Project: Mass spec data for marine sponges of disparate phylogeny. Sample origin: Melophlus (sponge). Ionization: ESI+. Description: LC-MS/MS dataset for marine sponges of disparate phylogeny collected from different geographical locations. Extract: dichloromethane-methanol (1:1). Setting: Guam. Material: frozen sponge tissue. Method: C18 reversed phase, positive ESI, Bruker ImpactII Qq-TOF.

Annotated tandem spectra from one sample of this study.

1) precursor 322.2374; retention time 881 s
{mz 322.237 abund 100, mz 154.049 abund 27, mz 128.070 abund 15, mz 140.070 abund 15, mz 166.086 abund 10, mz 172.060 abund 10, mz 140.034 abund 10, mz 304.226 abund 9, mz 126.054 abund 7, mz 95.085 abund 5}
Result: Composition C19H32NO3+; not identified further.
Peaks: 322.237 C19H32NO3+ precursor | 304.226 C19H30NO2+ loss of H2O | 166.086 C9H12NO2+ | 154.049 C7H8NO3+ | 140.070 C7H10NO2+ | 140.034 C6H6NO3+ | 128.070 C6H10NO2+ | 126.054 C6H8NO2+ | 95.085 C7H11+

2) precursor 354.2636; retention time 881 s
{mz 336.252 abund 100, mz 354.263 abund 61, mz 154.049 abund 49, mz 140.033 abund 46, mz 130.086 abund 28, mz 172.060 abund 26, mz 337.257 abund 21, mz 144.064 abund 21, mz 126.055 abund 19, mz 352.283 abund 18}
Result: C20H36NO4+; most likely C20H35NO4 as [M+H]+. No structure assigned.
Peaks: 354.263 C20H36NO4+ precursor | 336.252 C20H34NO3+ loss of H2O | 172.060 C7H10NO4+ | 154.049 C7H8NO3+ | 140.033 C6H6NO3+ | 130.086 C6H12NO2+ | 126.055 C6H8NO2+

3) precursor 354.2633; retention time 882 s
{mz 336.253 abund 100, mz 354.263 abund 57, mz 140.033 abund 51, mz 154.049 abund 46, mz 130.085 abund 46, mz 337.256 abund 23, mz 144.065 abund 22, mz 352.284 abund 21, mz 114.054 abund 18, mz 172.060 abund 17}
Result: C20H36NO4+; most likely C20H35NO4 as [M+H]+. No structure assigned.
Peaks: 354.263 C20H36NO4+ precursor | 336.253 C20H34NO3+ loss of H2O | 172.060 C7H10NO4+ | 154.049 C7H8NO3+ | 144.065 C6H10NO3+ | 140.033 C6H6NO3+ | 130.085 C6H12NO2+ | 114.054 C5H8NO2+

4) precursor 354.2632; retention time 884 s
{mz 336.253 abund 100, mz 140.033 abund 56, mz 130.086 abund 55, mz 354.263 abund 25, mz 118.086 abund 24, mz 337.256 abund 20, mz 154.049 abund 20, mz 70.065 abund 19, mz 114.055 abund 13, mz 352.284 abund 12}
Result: C20H36NO4+; most likely C20H35NO4 as [M+H]+. No structure assigned.
Peaks: 354.263 C20H36NO4+ precursor | 336.253 C20H34NO3+ loss of H2O | 154.049 C7H8NO3+ | 140.033 C6H6NO3+ | 130.086 C6H12NO2+ | 118.086 C5H12NO2+ | 114.055 C5H8NO2+ | 70.065 C4H8N+

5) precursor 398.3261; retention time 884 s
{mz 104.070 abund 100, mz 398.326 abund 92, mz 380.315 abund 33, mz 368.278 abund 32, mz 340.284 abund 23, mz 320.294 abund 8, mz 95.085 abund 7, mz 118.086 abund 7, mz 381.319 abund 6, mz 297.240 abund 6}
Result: Composition C23H44NO4+; not identified further.
Peaks: 398.326 C23H44NO4+ precursor | 380.315 C23H42NO3+ loss of H2O | 368.278 C21H38NO4+ loss of C2H6 | 340.284 C20H38NO3+ loss of C3H6O | 320.294 C21H38NO+ loss of C2H6O3 | 118.086 C5H12NO2+ | 104.070 C4H10NO2+ | 95.085 C7H11+

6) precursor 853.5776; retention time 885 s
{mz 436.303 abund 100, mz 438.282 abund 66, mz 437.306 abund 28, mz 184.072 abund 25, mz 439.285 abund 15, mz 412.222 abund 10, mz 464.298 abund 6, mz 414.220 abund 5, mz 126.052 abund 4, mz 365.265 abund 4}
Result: Not annotated.

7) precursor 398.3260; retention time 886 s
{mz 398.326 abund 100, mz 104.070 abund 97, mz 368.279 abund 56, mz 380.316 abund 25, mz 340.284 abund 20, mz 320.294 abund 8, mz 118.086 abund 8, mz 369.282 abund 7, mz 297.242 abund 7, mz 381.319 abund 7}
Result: Composition C23H44NO4+; not identified further.
Peaks: 398.326 C23H44NO4+ precursor | 380.316 C23H42NO3+ loss of H2O | 368.279 C21H38NO4+ loss of C2H6 | 340.284 C20H38NO3+ loss of C3H6O | 320.294 C21H38NO+ loss of C2H6O3 | 297.242 C18H33O3+ | 118.086 C5H12NO2+ | 104.070 C4H10NO2+

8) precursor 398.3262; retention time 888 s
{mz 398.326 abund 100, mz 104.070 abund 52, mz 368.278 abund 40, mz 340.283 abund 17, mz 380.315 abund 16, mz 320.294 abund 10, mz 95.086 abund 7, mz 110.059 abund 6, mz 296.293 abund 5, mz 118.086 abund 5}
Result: Composition C23H44NO4+; not identified further.
Peaks: 398.326 C23H44NO4+ precursor | 380.315 C23H42NO3+ loss of H2O | 368.278 C21H38NO4+ loss of C2H6 | 340.283 C20H38NO3+ loss of C3H6O | 320.294 C21H38NO+ loss of C2H6O3 | 296.293 C19H38NO+ | 118.086 C5H12NO2+ | 110.059 C6H8NO+ | 104.070 C4H10NO2+ | 95.086 C7H11+

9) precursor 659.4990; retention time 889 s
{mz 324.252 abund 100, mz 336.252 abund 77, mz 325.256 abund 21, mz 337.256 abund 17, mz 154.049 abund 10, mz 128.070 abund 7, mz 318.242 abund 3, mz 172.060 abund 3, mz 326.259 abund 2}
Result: No confident match or formula.

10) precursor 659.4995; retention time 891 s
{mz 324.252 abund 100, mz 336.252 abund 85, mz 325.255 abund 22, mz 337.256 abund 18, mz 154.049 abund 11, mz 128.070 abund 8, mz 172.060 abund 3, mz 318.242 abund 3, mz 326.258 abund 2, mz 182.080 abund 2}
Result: No annotation.

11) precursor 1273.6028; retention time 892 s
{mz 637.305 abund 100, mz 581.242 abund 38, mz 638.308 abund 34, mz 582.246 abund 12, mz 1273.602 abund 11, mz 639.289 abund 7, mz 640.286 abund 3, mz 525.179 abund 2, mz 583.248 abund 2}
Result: Unknown.

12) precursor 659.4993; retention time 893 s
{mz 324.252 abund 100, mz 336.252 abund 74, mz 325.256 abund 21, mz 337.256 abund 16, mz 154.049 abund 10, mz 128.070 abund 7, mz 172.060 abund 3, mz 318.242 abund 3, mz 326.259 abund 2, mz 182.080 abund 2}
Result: Not annotated.

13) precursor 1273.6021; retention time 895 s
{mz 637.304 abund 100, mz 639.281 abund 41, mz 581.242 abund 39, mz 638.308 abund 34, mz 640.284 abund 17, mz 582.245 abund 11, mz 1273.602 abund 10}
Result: No confident match or formula.

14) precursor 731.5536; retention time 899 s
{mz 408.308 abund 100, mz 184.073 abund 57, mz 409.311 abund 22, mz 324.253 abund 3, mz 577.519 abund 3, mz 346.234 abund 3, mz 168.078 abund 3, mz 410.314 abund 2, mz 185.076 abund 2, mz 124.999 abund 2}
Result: No annotation.

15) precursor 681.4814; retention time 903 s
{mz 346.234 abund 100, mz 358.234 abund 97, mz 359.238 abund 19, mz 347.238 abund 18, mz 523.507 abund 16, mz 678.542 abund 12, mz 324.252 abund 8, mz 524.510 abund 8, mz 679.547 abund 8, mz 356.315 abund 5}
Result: No confident match or formula.

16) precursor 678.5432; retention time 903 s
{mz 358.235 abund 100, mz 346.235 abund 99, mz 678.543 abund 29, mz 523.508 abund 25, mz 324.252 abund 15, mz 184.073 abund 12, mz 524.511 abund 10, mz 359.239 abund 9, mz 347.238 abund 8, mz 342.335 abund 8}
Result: Not annotated.

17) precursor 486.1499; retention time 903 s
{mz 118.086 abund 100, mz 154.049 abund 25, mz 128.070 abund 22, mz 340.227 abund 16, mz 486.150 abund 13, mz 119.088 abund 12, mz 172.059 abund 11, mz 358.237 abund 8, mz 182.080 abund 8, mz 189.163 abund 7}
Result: Not annotated.

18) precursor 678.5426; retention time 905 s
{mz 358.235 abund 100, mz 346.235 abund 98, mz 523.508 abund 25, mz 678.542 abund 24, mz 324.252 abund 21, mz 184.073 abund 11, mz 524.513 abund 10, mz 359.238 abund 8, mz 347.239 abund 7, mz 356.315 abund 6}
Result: No confident match or formula.

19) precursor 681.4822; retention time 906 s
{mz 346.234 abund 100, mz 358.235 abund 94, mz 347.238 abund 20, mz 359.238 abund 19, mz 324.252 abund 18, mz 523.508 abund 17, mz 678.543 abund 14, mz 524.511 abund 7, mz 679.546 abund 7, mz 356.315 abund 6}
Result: No confident match or formula.

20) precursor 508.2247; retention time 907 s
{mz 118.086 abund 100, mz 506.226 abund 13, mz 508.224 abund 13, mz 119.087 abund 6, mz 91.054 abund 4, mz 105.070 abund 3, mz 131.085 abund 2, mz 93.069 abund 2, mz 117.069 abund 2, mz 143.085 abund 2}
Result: No annotation.

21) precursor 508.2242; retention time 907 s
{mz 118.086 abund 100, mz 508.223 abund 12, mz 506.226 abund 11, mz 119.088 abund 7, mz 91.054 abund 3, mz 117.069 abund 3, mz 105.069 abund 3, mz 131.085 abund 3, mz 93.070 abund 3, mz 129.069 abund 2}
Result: No annotation.

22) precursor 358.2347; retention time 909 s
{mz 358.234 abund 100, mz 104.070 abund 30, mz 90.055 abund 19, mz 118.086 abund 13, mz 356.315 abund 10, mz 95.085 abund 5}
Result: Composition C20H33NNaO3+; not identified further. Another ion of the same compound would help confirm this.
Peaks: 358.234 C20H33NNaO3+ precursor | 118.086 C5H12NO2+ | 104.070 C4H10NO2+ | 95.085 C7H11+ | 90.055 C3H8NO2+

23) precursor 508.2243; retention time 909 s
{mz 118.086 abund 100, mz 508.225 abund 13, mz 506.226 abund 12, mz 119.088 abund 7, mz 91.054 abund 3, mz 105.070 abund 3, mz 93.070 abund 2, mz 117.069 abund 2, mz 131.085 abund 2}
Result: Unassigned.

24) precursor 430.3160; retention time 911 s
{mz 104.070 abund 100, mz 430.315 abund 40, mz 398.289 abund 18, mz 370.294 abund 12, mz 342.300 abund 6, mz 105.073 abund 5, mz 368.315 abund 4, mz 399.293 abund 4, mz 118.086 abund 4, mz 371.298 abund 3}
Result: Tentative composition C23H44NO6+.
Peaks: 430.315 C23H44NO6+ precursor | 398.289 C22H40NO5+ loss of CH4O | 370.294 C21H40NO4+ loss of C2H4O2 | 368.315 C22H42NO3+ loss of CH2O3 | 342.300 C20H40NO3+ loss of C3H4O3 | 104.070 C4H10NO2+

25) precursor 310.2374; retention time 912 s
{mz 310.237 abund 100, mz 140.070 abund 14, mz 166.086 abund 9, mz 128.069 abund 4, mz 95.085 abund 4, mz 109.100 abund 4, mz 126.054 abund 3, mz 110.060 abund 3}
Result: C18H31NO3, [M+H]+: CCCCCCCCCCCC(=O)c1c(O)c(C)n(C)c1O or an isomer (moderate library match). Chain, branch and double-bond positions are not determined.
Peaks: 310.237 C18H32NO3+ precursor | 166.086 C9H12NO2+ | 140.070 C7H10NO2+ | 126.054 C6H8NO2+ | 110.060 C6H8NO+ | 95.085 C7H11+

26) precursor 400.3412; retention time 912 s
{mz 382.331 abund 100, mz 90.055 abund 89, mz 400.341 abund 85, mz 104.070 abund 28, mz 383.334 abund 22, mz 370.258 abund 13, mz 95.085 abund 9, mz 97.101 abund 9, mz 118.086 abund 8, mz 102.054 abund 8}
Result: Composition C23H46NO4+; not identified further.
Peaks: 400.341 C23H46NO4+ precursor | 382.331 C23H44NO3+ loss of H2O | 118.086 C5H12NO2+ | 104.070 C4H10NO2+ | 102.054 C4H8NO2+ | 97.101 C7H13+ | 95.085 C7H11+ | 90.055 C3H8NO2+

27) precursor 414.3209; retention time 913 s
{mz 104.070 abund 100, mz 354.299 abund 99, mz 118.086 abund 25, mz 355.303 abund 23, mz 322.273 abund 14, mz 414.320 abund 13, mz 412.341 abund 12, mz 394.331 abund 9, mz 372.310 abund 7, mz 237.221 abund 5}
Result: Composition C23H44NO5+; not identified further.
Peaks: 414.320 C23H44NO5+ precursor | 372.310 C21H42NO4+ loss of C2H2O | 354.299 C21H40NO3+ loss of C2H4O2 | 322.273 C20H36NO2+ loss of C3H8O3 | 237.221 C16H29O+ | 118.086 C5H12NO2+ | 104.070 C4H10NO2+

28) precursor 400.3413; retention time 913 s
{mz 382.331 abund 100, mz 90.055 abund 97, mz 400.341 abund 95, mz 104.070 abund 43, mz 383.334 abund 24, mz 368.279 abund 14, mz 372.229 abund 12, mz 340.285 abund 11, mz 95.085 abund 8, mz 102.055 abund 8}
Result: Composition C23H46NO4+; not identified further.
Peaks: 400.341 C23H46NO4+ precursor | 382.331 C23H44NO3+ loss of H2O | 340.285 C20H38NO3+ loss of C3H8O | 104.070 C4H10NO2+ | 102.055 C4H8NO2+ | 95.085 C7H11+ | 90.055 C3H8NO2+

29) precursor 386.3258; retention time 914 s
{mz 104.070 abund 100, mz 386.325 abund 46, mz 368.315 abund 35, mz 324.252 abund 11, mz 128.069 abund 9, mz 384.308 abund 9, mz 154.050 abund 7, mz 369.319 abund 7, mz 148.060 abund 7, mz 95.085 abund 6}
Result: Tentative composition C22H44NO4+.
Peaks: 386.325 C22H44NO4+ precursor | 368.315 C22H42NO3+ loss of H2O | 324.252 C19H34NO3+ loss of C3H10O | 148.060 C5H10NO4+ | 104.070 C4H10NO2+ | 95.085 C7H11+

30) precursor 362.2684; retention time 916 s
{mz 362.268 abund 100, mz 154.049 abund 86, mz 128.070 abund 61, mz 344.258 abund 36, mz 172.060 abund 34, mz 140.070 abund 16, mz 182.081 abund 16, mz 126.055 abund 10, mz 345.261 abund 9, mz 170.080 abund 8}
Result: Composition C22H36NO3+; not identified further.
Peaks: 362.268 C22H36NO3+ precursor | 344.258 C22H34NO2+ loss of H2O | 182.081 C9H12NO3+ | 170.080 C8H12NO3+ | 154.049 C7H8NO3+ | 140.070 C7H10NO2+ | 128.070 C6H10NO2+ | 126.055 C6H8NO2+

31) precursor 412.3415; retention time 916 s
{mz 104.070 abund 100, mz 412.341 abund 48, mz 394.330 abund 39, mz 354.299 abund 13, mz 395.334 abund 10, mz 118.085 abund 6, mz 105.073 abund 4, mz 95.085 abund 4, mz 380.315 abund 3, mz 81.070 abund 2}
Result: Composition C24H46NO4+; not identified further.
Peaks: 412.341 C24H46NO4+ precursor | 394.330 C24H44NO3+ loss of H2O | 354.299 C21H40NO3+ loss of C3H6O | 118.085 C5H12NO2+ | 104.070 C4H10NO2+

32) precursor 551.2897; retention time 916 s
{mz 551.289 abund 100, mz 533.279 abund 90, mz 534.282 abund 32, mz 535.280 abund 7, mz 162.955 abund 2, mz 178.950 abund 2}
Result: No annotation.

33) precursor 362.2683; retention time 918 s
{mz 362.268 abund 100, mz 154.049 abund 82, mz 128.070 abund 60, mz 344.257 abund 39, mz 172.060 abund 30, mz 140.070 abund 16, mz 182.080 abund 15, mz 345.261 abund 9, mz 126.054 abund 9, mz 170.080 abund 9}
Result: Composition C22H36NO3+; not identified further.
Peaks: 362.268 C22H36NO3+ precursor | 344.257 C22H34NO2+ loss of H2O | 182.080 C9H12NO3+ | 170.080 C8H12NO3+ | 154.049 C7H8NO3+ | 140.070 C7H10NO2+ | 128.070 C6H10NO2+ | 126.054 C6H8NO2+

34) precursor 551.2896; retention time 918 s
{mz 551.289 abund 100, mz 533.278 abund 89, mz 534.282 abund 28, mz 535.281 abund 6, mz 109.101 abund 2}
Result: No annotation.

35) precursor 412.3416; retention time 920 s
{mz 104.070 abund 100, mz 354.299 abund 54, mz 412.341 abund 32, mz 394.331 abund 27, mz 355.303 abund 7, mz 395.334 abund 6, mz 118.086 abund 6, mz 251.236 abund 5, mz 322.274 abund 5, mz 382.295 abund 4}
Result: Composition C24H46NO4+; not identified further.
Peaks: 412.341 C24H46NO4+ precursor | 394.331 C24H44NO3+ loss of H2O | 354.299 C21H40NO3+ loss of C3H6O | 322.274 C20H36NO2+ loss of C4H10O2 | 251.236 C17H31O+ | 118.086 C5H12NO2+ | 104.070 C4H10NO2+

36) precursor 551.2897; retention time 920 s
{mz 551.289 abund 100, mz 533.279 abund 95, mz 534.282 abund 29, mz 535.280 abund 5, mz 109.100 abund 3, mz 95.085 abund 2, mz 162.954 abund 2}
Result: No confident match or formula.

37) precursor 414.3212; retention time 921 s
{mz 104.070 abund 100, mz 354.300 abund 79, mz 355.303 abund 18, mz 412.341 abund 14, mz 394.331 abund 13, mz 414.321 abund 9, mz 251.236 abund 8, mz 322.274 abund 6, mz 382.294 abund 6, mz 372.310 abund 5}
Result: Composition C23H44NO5+; not identified further.
Peaks: 414.321 C23H44NO5+ precursor | 382.294 C22H40NO4+ loss of CH4O | 372.310 C21H42NO4+ loss of C2H2O | 354.300 C21H40NO3+ loss of C2H4O2 | 322.274 C20H36NO2+ loss of C3H8O3 | 251.236 C17H31O+ | 104.070 C4H10NO2+

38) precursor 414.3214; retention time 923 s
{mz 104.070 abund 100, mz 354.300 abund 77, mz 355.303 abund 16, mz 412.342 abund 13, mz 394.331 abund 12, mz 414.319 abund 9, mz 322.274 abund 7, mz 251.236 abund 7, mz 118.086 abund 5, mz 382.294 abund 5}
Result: Composition C23H44NO5+; not identified further.
Peaks: 414.319 C23H44NO5+ precursor | 382.294 C22H40NO4+ loss of CH4O | 354.300 C21H40NO3+ loss of C2H4O2 | 322.274 C20H36NO2+ loss of C3H8O3 | 251.236 C17H31O+ | 118.086 C5H12NO2+ | 104.070 C4H10NO2+
